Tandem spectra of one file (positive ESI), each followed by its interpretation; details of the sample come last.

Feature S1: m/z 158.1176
major (over 20%) at m/z 56.050 [C3H6N+ (C5H10O2 lost)] 69.070 [C5H9+ (C3H7NO2 lost)] 86.096 [C5H12N+ (C3H4O2 lost)] 102.055 [C4H8NO2+ (C4H8 lost)] 112.112 [C7H14N+ (CH2O2 lost)].
minor (up to 20%) at m/z 70.065 [C4H8N+ (C4H8O2 lost)] 83.085 102.091 130.123 [C7H16NO+ (CO lost)] 158.117 [C8H16NO2+ precursor].
ID: Ion C8H16NO2+, likely [M+H]+ of C8H15NO2; structure open. tR 433 s.
Structure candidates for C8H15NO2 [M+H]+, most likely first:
- 0.13 2-(ethenylamino)-4-methylpentanoic acid, C=CNC(CC(C)C)C(=O)O
- 0.04 2-methyl-4-(2-methylpropyl)-1,3-oxazolidin-5-one, CC(C)CC1NC(C)OC1=O
- 0.83 none of these

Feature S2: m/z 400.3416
major (over 20%) at m/z 85.028 [C4H5O2+] 400.341 [C23H46NO4+ precursor].
minor (up to 20%) at m/z 57.034 57.070 60.081 [C3H10N+] 144.102 341.268 [C20H37O4+ (C3H9N lost)].
ID: Composition C23H46NO4+; not identified further. tR 434 s.

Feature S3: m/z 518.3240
major (over 20%) at m/z 86.096 [C5H12N+] 104.107 [C5H14NO+] 125.000 [C2H6O4P+] 184.073 [C5H15NO4P+] 518.322 [C26H49NO7P+ precursor].
minor (up to 20%) at m/z 60.081 [C3H10N+] 67.054 [C5H7+] 81.070 [C6H9+] 95.086 [C7H11+] 500.312 [C26H47NO6P+ (H2O lost)].
ID: Lipid: LPC 18:3 (C26H48NO7P, [M+H]+). tR 434 s.

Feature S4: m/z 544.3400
major (over 20%) at m/z 86.096 [C5H12N+] 125.000 [C2H6O4P+] 184.073 [C5H15NO4P+].
minor (up to 20%) at m/z 60.081 [C3H10N+] 71.073 98.984 104.107 [C5H14NO+] 544.339 [C28H51NO7P+ precursor].
ID: Lipid: LPC 20:4 (C28H50NO7P, [M+H]+). tR 435 s.

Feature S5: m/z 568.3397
major (over 20%) at m/z 86.096 [C5H12N+] 125.000 [C2H6O4P+] 184.073 [C5H15NO4P+].
minor (up to 20%) at m/z 60.081 [C3H10N+] 71.073 98.984 104.107 568.337 [C30H51NO7P+ precursor].
ID: lysophosphatidylcholine; LPC 22:6; C30H50NO7P; [M+H]+. Double-bond position and branching are not determined. tR 435 s.

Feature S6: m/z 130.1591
major (over 20%) at m/z 87.004 88.112 [C5H14N+ (C3H6 lost)] 130.159 [C8H20N+ precursor].
minor (up to 20%) at m/z 57.070 [C4H9+ (C4H11N lost)] 74.024 74.096 [C4H12N+ (C4H8 lost)] 77.999 84.081 86.096 113.964.
ID: Composition C8H20N+; not identified further. tR 436 s.

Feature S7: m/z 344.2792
major (over 20%) at m/z 67.054 [C5H7+] 71.086 [C5H11+] 79.054 [C6H7+] 81.070 [C6H9+] 93.070 [C7H9+] 95.085 [C7H11+] 107.085 [C8H11+] 121.101 [C9H13+] 277.216 [C18H29O2+ (CH9NO2 lost)] 291.233 [C19H31O2+ (2 H2O + NH3 lost)].
ID: Composition C19H38NO4+; not identified further. tR 436 s.

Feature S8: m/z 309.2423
major (over 20%) at m/z 67.054 [C5H7+] 79.054 [C6H7+] 81.070 [C6H9+] 93.070 [C7H9+] 95.085 [C7H11+] 107.085 [C8H11+] 165.091 [C10H13O2+ (C9H20O lost)] 193.122 [C12H17O2+ (C7H16O lost)] 291.195.
minor (up to 20%) at m/z 71.085 [C5H11+].
ID: Composition C19H33O3+; not identified further. tR 436 s.

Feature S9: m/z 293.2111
major (over 20%) at m/z 55.054 [C4H7+] 67.054 [C5H7+] 79.054 [C6H7+] 81.070 [C6H9+] 93.070 [C7H9+] 95.085 [C7H11+ (C11H18O3 lost)] 107.085 [C8H11+ (C10H18O3 lost)] 109.101 [C8H13+ (C10H16O3 lost)] 149.096 [C10H13O+ (C8H16O2 lost)] 275.200 [C18H27O2+ (H2O lost)].
ID: Composition C18H29O3+; not identified further. tR 437 s.

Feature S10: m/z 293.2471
major (over 20%) at m/z 55.054 [C4H7+] 67.054 [C5H7+] 79.054 [C6H7+] 81.070 [C6H9+] 93.070 [C7H9+] 95.085 [C7H11+ (C12H22O2 lost)] 107.085 [C8H11+ (C11H22O2 lost)] 109.101 [C8H13+ (C11H20O2 lost)] 275.200.
minor (up to 20%) at m/z 91.054 [C7H7+].
ID: Composition C19H33O2+; not identified further. tR 437 s.

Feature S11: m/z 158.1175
major (over 20%) at m/z 56.050 [C3H6N+ (C5H10O2 lost)] 69.070 [C5H9+ (C3H7NO2 lost)] 86.096 [C5H12N+ (C3H4O2 lost)] 102.055 [C4H8NO2+ (C4H8 lost)] 112.112 [C7H14N+ (CH2O2 lost)].
minor (up to 20%) at m/z 70.065 [C4H8N+ (C4H8O2 lost)] 102.091 130.123 [C7H16NO+ (CO lost)] 158.117 [C8H16NO2+ precursor].
ID: Ion C8H16NO2+, likely [M+H]+ of C8H15NO2; structure open. Class: Carboxylic acids and derivatives. tR 437 s.
Structure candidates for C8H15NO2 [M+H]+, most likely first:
- 0.13 2-(ethenylamino)-4-methylpentanoic acid, C=CNC(CC(C)C)C(=O)O
- 0.04 2-methyl-4-(2-methylpropyl)-1,3-oxazolidin-5-one, CC(C)CC1NC(C)OC1=O
- 0.83 none of these

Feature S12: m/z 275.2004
major (over 20%) at m/z 79.054 [C6H7+ (C12H20O2 lost)] 81.070 [C6H9+ (C12H18O2 lost)] 91.054 [C7H7+ (C11H20O2 lost)] 105.070 [C8H9+ (C10H18O2 lost)] 119.085 [C9H11+ (C9H16O2 lost)] 133.101 [C10H13+ (C8H14O2 lost)] 149.096 [C10H13O+ (C8H14O lost)] 219.174 [C15H23O+ (C3H4O lost)] 275.200 [C18H27O2+ precursor].
minor (up to 20%) at m/z 67.054 [C5H7+].
ID: Composition C18H27O2+; not identified further. tR 437 s.

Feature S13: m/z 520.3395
major (over 20%) at m/z 86.096 [C5H12N+] 184.073 [C5H15NO4P+].
minor (up to 20%) at m/z 60.081 [C3H10N+] 71.073 98.984 104.107 125.000 [C2H6O4P+] 520.339 [C26H51NO7P+ precursor].
ID: LPC 18:2, C26H50NO7P, [M+H]+; lysophosphatidylcholine by its class-specific fragments. Double-bond position and branching are not determined. tR 438 s.

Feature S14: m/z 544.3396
major (over 20%) at m/z 86.096 [C5H12N+] 184.073 [C5H15NO4P+].
minor (up to 20%) at m/z 60.081 [C3H10N+] 71.073 98.984 104.107 [C5H14NO+] 125.000 [C2H6O4P+] 544.340 [C28H51NO7P+ precursor].
ID: Lipid: LPC 20:4 (C28H50NO7P, [M+H]+). tR 438 s.

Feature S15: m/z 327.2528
major (over 20%) at m/z 67.054 [C5H7+] 69.070 [C5H9+] 71.049 [C4H7O+] 79.054 [C6H7+] 81.070 [C6H9+] 91.054 [C7H7+] 93.070 [C7H9+] 95.085 [C7H11+] 107.085 [C8H11+] 121.101 [C9H13+].
ID: Ion C19H35O4+, likely [M+H]+ of C19H34O4; structure open. tR 439 s.

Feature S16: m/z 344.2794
major (over 20%) at m/z 55.054 [C4H7+] 67.054 [C5H7+] 71.085 [C5H11+] 81.070 [C6H9+] 93.070 [C7H9+] 97.101 [C7H13+] 107.085 [C8H11+] 125.096 [C8H13O+] 203.128 [C10H19O4+ (C9H19N lost)] 277.216 [C18H29O2+ (CH9NO2 lost)].
ID: Composition C19H38NO4+; not identified further. tR 439 s.

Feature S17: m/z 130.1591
major (over 20%) at m/z 87.004 88.112 [C5H14N+ (C3H6 lost)] 130.159 [C8H20N+ precursor].
minor (up to 20%) at m/z 57.070 [C4H9+ (C4H11N lost)] 74.024 74.096 [C4H12N+ (C4H8 lost)] 77.999 84.081 96.009 113.964.
ID: Composition C8H20N+; not identified further. Class: Organonitrogen compounds. tR 440 s.

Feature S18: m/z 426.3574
major (over 20%) at m/z 85.028 [C4H5O2+] 426.357 [C25H48NO4+ precursor].
minor (up to 20%) at m/z 57.034 60.081 [C3H10N+] 69.070 81.070 144.102 367.283.
ID: Composition C25H48NO4+; not identified further. Class: Fatty Acyls. tR 440 s.

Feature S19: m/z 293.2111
major (over 20%) at m/z 55.054 [C4H7+] 67.054 [C5H7+] 79.054 [C6H7+] 81.070 [C6H9+] 93.070 [C7H9+] 95.085 [C7H11+ (C11H18O3 lost)] 107.085 [C8H11+ (C10H18O3 lost)] 109.101 [C8H13+ (C10H16O3 lost)] 275.200 [C18H27O2+ (H2O lost)].
minor (up to 20%) at m/z 105.070 [C8H9+ (C10H20O3 lost)].
ID: Composition C18H29O3+; not identified further. tR 441 s.

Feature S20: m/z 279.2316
major (over 20%) at m/z 67.054 [C5H7+] 81.070 [C6H9+ (C12H22O2 lost)] 95.085 [C7H11+ (C11H20O2 lost)] 109.101 [C8H13+ (C10H18O2 lost)] 149.023 201.046 219.057 279.232 [C18H31O2+ precursor].
minor (up to 20%) at m/z 93.070 [C7H9+ (C11H22O2 lost)] 123.117 [C9H15+ (C9H16O2 lost)].
ID: Composition C18H31O2+; not identified further. tR 441 s.

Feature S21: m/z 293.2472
major (over 20%) at m/z 55.055 [C4H7+] 67.054 [C5H7+] 79.054 [C6H7+] 81.070 [C6H9+] 93.070 [C7H9+] 95.086 [C7H11+ (C12H22O2 lost)] 109.101 [C8H13+ (C11H20O2 lost)] 275.200.
minor (up to 20%) at m/z 107.086 [C8H11+ (C11H22O2 lost)] 293.247 [C19H33O2+ precursor].
ID: Composition C19H33O2+; not identified further. tR 441 s.

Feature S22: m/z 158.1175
major (over 20%) at m/z 56.050 [C3H6N+ (C5H10O2 lost)] 69.070 [C5H9+ (C3H7NO2 lost)] 86.096 [C5H12N+ (C3H4O2 lost)] 102.055 [C4H8NO2+ (C4H8 lost)] 112.112 [C7H14N+ (CH2O2 lost)].
minor (up to 20%) at m/z 70.065 [C4H8N+ (C4H8O2 lost)] 83.085 102.091 130.123 [C7H16NO+ (CO lost)] 158.117 [C8H16NO2+ precursor].
ID: Ion C8H16NO2+, likely [M+H]+ of C8H15NO2; structure open. tR 441 s.
Structure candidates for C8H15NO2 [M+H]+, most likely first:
- 0.13 2-(ethenylamino)-4-methylpentanoic acid, C=CNC(CC(C)C)C(=O)O
- 0.04 2-methyl-4-(2-methylpropyl)-1,3-oxazolidin-5-one, CC(C)CC1NC(C)OC1=O
- 0.83 none of these

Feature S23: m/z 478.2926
major (over 20%) at m/z 62.060 [C2H8NO+] 67.054 [C5H7+] 81.070 [C6H9+] 86.096 [C5H12N+] 95.085 [C7H11+] 104.107 [C5H14NO+] 125.000 [C2H6O4P+] 184.073 [C5H15NO4P+] 337.273 [C21H37O3+ (C2H8NO4P lost)].
minor (up to 20%) at m/z 60.081 [C3H10N+].
ID: Composition C23H45NO7P+; not identified further. tR 442 s.

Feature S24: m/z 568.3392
major (over 20%) at m/z 86.096 [C5H12N+] 104.107 [C5H14NO+] 125.000 [C2H6O4P+] 184.073 [C5H15NO4P+] 568.339 [C30H51NO7P+ precursor].
minor (up to 20%) at m/z 60.081 [C3H10N+] 71.073 79.054 98.984 550.328 [C30H49NO6P+ (H2O lost)].
ID: Level 3: LPC 22:6 | C30H50NO7P | [M+H]+. tR 442 s.

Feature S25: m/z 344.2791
major (over 20%) at m/z 67.054 [C5H7+] 71.085 [C5H11+] 81.070 [C6H9+] 93.070 [C7H9+] 95.085 [C7H11+] 97.101 [C7H13+] 107.085 [C8H11+] 125.096 [C8H13O+] 203.128 [C10H19O4+ (C9H19N lost)] 277.216 [C18H29O2+ (CH9NO2 lost)].
ID: Composition C19H38NO4+; not identified further. Class: Fatty Acyls. tR 443 s.

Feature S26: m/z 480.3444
major (over 20%) at m/z 86.096 [C5H12N+] 104.107 [C5H14NO+] 480.344 [C24H51NO6P+ precursor].
minor (up to 20%) at m/z 55.054 60.081 [C3H10N+] 69.070 71.073 98.984 125.000 [C2H6O4P+] 184.073 [C5H15NO4P+].
ID: Composition C24H51NO6P+; not identified further. tR 443 s.

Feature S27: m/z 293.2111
major (over 20%) at m/z 55.054 [C4H7+] 67.054 [C5H7+] 79.054 [C6H7+] 81.070 [C6H9+] 93.070 [C7H9+] 95.085 [C7H11+ (C11H18O3 lost)] 109.101 [C8H13+ (C10H16O3 lost)] 275.200 [C18H27O2+ (H2O lost)].
minor (up to 20%) at m/z 107.085 [C8H11+ (C10H18O3 lost)] 123.117 [C9H15+ (C9H14O3 lost)].
ID: Composition C18H29O3+; not identified further. tR 445 s.

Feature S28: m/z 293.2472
major (over 20%) at m/z 55.054 [C4H7+] 67.054 [C5H7+] 79.054 [C6H7+] 81.070 [C6H9+] 93.070 [C7H9+] 95.085 [C7H11+ (C12H22O2 lost)] 109.101 [C8H13+ (C11H20O2 lost)] 275.200.
minor (up to 20%) at m/z 107.085 [C8H11+ (C11H22O2 lost)] 293.247 [C19H33O2+ precursor].
ID: Composition C19H33O2+; not identified further. tR 445 s.

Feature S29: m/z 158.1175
major (over 20%) at m/z 56.050 [C3H6N+ (C5H10O2 lost)] 69.070 [C5H9+ (C3H7NO2 lost)] 86.096 [C5H12N+ (C3H4O2 lost)] 102.055 [C4H8NO2+ (C4H8 lost)] 112.112 [C7H14N+ (CH2O2 lost)].
minor (up to 20%) at m/z 57.070 70.065 [C4H8N+ (C4H8O2 lost)] 102.091 130.122 [C7H16NO+ (CO lost)] 158.117 [C8H16NO2+ precursor].
ID: Ion C8H16NO2+, likely [M+H]+ of C8H15NO2; structure open. tR 445 s.
Structure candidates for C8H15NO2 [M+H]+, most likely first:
- 0.13 2-(ethenylamino)-4-methylpentanoic acid, C=CNC(CC(C)C)C(=O)O
- 0.04 2-methyl-4-(2-methylpropyl)-1,3-oxazolidin-5-one, CC(C)CC1NC(C)OC1=O
- 0.83 none of these

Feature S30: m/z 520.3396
major (over 20%) at m/z 86.096 [C5H12N+] 104.107 [C5H14NO+] 125.000 [C2H6O4P+] 184.073 [C5H15NO4P+] 520.339 [C26H51NO7P+ precursor].
minor (up to 20%) at m/z 60.081 [C3H10N+] 71.073 81.070 98.984 502.329 [C26H49NO6P+ (H2O lost)].
ID: [M+H]+ of LPC 18:2, C26H50NO7P (rule-based lipid annotation). Double-bond position and branching are not determined. tR 446 s.

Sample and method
Species: Mus musculus
MS platform: Q Exactive
Title: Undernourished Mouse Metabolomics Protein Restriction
